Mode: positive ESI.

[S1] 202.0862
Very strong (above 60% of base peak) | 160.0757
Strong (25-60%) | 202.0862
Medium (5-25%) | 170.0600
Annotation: Ion formula C12H12NO2+; adduct and structure open. Class: Indoles and derivatives. RT = 3.6 min.
Peaks: 160.0757 C10H10NO+; 170.0600 C11H8NO+

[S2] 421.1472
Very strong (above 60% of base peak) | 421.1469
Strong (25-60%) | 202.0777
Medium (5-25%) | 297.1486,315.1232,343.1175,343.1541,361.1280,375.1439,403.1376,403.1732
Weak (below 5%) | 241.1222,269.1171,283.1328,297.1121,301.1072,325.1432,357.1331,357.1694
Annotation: Ion formula C19H26NaO9+; adduct and structure open. Another ion of the same compound would help confirm this. RT = 5.2 min.
Peaks: 241.1222 C16H17O2+; 269.1171 C17H17O3+; 283.1328 C18H19O3+; 297.1121 C18H17O4+; 301.1072 C17H17O5+; 315.1232 C18H19O5+; 343.1175 C19H19O6+; 361.1280 C19H21O7+; 421.1469 C19H26NaO9+ (precursor)

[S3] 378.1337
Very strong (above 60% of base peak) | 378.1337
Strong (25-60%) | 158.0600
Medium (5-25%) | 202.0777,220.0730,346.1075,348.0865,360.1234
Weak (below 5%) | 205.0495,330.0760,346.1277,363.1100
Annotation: Ion formula C22H20NO5+; adduct and structure open. RT = 4.7 min.
Peaks: 158.0600 C10H8NO+; 205.0495 C11H9O4+; 220.0730 C12H12O4+•; 330.0760 C20H12NO4+; 346.1075 C21H16NO4+; 348.0865 C20H14NO5+; 360.1234 C22H18NO4+; 378.1337 C22H20NO5+ (precursor)

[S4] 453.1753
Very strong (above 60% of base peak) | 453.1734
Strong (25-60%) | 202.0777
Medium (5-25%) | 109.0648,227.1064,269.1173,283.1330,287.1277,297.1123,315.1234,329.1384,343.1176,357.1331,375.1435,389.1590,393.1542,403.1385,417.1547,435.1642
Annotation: Ion formula C22H29O10+; adduct and structure open. RT = 5.4 min.
Peaks: 109.0648 C7H9O+; 227.1064 C15H15O2+; 269.1173 C17H17O3+; 283.1330 C18H19O3+; 287.1277 C17H19O4+; 315.1234 C18H19O5+; 329.1384 C19H21O5+; 343.1176 C19H19O6+; 357.1331 C20H21O6+; 375.1435 C20H23O7+; 389.1590 C21H25O7+; 393.1542 C20H25O8+; 403.1385 C21H23O8+; 417.1547 C22H25O8+; 435.1642 C22H27O9+; 453.1734 C22H29O10+ (precursor)

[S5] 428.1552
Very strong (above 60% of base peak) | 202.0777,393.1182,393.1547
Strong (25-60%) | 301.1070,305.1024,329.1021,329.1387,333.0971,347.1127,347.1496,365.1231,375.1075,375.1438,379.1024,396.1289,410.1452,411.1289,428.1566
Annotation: Ion formula C19H26NO10+; adduct and structure open. RT = 3.8 min.
Peaks: 301.1070 C17H17O5+; 305.1024 C16H17O6+; 329.1021 C18H17O6+; 333.0971 C17H17O7+; 347.1127 C18H19O7+; 365.1231 C18H21O8+; 375.1075 C19H19O8+; 379.1024 C18H19O9+; 393.1182 C19H21O9+; 396.1289 C18H22NO9+; 410.1452 C19H24NO9+; 411.1289 C19H23O10+; 428.1566 C19H26NO10+ (precursor)

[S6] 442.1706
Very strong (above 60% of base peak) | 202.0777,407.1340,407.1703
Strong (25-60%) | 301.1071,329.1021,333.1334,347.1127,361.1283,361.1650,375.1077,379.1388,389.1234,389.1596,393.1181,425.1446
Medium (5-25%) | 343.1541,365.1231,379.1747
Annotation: Ion formula C20H28NO10+; adduct and structure open. RT = 4.6 min.
Peaks: 301.1071 C17H17O5+; 329.1021 C18H17O6+; 333.1334 C18H21O6+; 347.1127 C18H19O7+; 361.1283 C19H21O7+; 365.1231 C18H21O8+; 375.1077 C19H19O8+; 379.1388 C19H23O8+; 389.1234 C20H21O8+; 393.1181 C19H21O9+; 407.1340 C20H23O9+; 425.1446 C20H25O10+

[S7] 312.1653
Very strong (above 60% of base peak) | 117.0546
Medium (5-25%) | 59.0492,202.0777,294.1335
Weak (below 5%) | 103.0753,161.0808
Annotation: Ion C12H26NO8+, likely [M+NH4]+ of C12H22O8; structure open. RT = 4.2 min.
Candidates for C12H22O8 [M+NH4]+, with the chance of each: COC(=O)COCCOCCOCCOCC(=O)OC: 9%; CC(O)C(=O)OCCOCCOCCOC(=O)C(C)O: 8%; O=C(O)CCOCCOCCOCCOCCC(=O)O: 6%; COCC(=O)OCCOCCOCCOC(=O)COC: 4%; none of these: 73%
Peaks: 59.0492 C3H7O+; 103.0753 C5H11O2+; 117.0546 C5H9O3+; 161.0808 C7H13O4+

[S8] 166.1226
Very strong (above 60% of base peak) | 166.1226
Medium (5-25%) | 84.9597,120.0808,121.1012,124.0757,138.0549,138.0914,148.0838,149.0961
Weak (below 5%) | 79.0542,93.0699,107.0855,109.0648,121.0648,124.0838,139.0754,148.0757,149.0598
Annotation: Ion formula C10H16NO+; adduct and structure open. RT = 3.9 min.
Peaks: 79.0542 C6H7+; 93.0699 C7H9+; 107.0855 C8H11+; 109.0648 C7H9O+; 120.0808 C8H10N+; 121.0648 C8H9O+; 124.0757 C7H10NO+; 138.0914 C8H12NO+; 149.0961 C10H13O+; 166.1226 C10H16NO+ (precursor)

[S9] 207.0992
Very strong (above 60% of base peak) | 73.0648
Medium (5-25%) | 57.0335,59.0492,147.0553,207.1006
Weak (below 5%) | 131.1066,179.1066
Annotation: Ion formula C10H16NaO3+; adduct and structure open. Another ion of the same compound would help confirm this. RT = 4.3 min.
Peaks: 57.0335 C3H5O+; 59.0492 C3H7O+; 73.0648 C4H9O+; 131.1066 C7H15O2+; 207.1006 C10H16NaO3+ (precursor)

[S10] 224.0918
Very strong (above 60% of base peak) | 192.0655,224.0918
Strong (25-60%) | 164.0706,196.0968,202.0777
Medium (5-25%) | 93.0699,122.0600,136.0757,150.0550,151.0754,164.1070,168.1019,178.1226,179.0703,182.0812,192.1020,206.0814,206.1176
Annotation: Ion formula C11H14NO4+; adduct and structure open. RT = 4.4 min.
Peaks: 93.0699 C7H9+; 122.0600 C7H8NO+; 136.0757 C8H10NO+; 150.0550 C8H8NO2+; 151.0754 C9H11O2+; 164.0706 C9H10NO2+; 168.1019 C9H14NO2+; 179.0703 C10H11O3+; 182.0812 C9H12NO3+; 192.0655 C10H10NO3+; 196.0968 C10H14NO3+; 206.0814 C11H12NO3+; 224.0918 C11H14NO4+ (precursor)

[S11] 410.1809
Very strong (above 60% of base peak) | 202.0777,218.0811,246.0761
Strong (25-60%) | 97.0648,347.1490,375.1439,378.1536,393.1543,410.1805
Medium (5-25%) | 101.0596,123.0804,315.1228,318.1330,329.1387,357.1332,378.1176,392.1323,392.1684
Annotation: Ion formula C20H28NO8+; adduct and structure open. RT = 4.8 min.
Peaks: 97.0648 C6H9O+; 101.0596 C5H9O2+; 218.0811 C12H12NO3+; 246.0761 C13H12NO4+; 315.1228 C18H19O5+; 318.1330 C17H20NO5+; 329.1387 C19H21O5+; 347.1490 C19H23O6+; 357.1332 C20H21O6+; 375.1439 C20H23O7+; 378.1536 C19H24NO7+; 393.1543 C20H25O8+; 410.1805 C20H28NO8+ (precursor)

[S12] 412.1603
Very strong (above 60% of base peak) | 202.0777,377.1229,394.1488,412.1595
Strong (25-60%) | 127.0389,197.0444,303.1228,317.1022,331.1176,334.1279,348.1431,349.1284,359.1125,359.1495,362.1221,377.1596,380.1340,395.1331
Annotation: Ion formula C19H26NO9+; adduct and structure open. RT = 3.8 min.
Peaks: 127.0389 C6H7O3+; 197.0444 C9H9O5+; 303.1228 C17H19O5+; 317.1022 C17H17O6+; 331.1176 C18H19O6+; 334.1279 C17H20NO6+; 348.1431 C18H22NO6+; 349.1284 C18H21O7+; 359.1125 C19H19O7+; 377.1229 C19H21O8+; 380.1340 C18H22NO8+; 394.1488 C19H24NO8+; 395.1331 C19H23O9+; 412.1595 C19H26NO9+ (precursor)

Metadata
Source given for the study: environmental samples
This injection: material: algae extract 15% in marine DOM; method: laboratory 19; extract: PPL solid-phase extraction
Study: DOM LC-MS/MS Interlab Comparison 2020 COMPILED Dataset
Keywords: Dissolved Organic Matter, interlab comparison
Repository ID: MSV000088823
